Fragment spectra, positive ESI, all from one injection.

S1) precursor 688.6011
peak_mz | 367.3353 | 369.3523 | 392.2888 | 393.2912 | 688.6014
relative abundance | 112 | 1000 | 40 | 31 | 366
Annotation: Fragments are those of a cholesteryl ester. Mass fits CE 20:5, C47H74O2, as [M+NH4]+. Double-bond position and branching are not determined. RT 10.4 min.
Peaks:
367.3353 C27H43+
369.3523 C27H45+
688.6014 C47H78NO2+ (precursor)

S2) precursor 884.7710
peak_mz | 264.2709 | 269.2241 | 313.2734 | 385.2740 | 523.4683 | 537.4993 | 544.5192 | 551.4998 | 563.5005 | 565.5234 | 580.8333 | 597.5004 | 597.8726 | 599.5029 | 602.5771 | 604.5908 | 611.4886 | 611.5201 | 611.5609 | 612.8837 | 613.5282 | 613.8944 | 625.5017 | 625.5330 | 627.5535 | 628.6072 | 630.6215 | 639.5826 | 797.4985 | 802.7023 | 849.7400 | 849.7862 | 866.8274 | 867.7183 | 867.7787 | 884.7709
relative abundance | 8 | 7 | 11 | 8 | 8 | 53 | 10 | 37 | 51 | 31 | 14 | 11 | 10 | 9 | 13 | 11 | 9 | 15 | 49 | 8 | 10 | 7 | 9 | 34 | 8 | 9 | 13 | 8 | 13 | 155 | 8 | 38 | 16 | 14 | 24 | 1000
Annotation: Ion formula C56H102NO6+; adduct and structure open. Likely class: Glycerolipids. Confidence 0.94. RT 10.3 min.
Peaks:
313.2734 C19H37O3+
385.2740 C25H37O3+
563.5005 C36H67O4+
565.5234 C39H67NO+•
599.5029 C39H67O4+
611.5609 C38H75O5+
627.5535 C38H75O6+
884.7709 C56H102NO6+ (precursor)

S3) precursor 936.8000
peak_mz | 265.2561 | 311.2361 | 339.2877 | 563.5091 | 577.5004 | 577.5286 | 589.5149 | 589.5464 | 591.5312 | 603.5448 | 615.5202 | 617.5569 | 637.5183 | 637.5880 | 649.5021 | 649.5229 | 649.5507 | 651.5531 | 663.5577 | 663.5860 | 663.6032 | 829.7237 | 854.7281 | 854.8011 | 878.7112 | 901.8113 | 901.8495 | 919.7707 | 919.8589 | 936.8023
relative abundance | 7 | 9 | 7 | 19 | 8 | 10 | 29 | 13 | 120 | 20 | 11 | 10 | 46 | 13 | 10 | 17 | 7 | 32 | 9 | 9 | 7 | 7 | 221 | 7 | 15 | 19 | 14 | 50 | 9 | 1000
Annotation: [M+NH4]+ of TG 57:7, C60H102O6 (rule-based lipid annotation). Sum composition; the individual chains are not resolved. RT 10.3 min.
Peaks:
591.5312 C38H71O4+
637.5183 C42H69O4+
637.5880 C44H77O2+
651.5531 C40H75O6+
919.7707 C60H103O6+
936.8023 C60H106NO6+ (precursor)

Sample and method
Source: Mus musculus
Method: QTOF positive mode
Genotype: wild type
Material: macrophages
Title: Metabolomics Workbench ST000684 - GNPS - Effect of fatty acids on macrophage (wild type versus knockout) lipid levels
Accession: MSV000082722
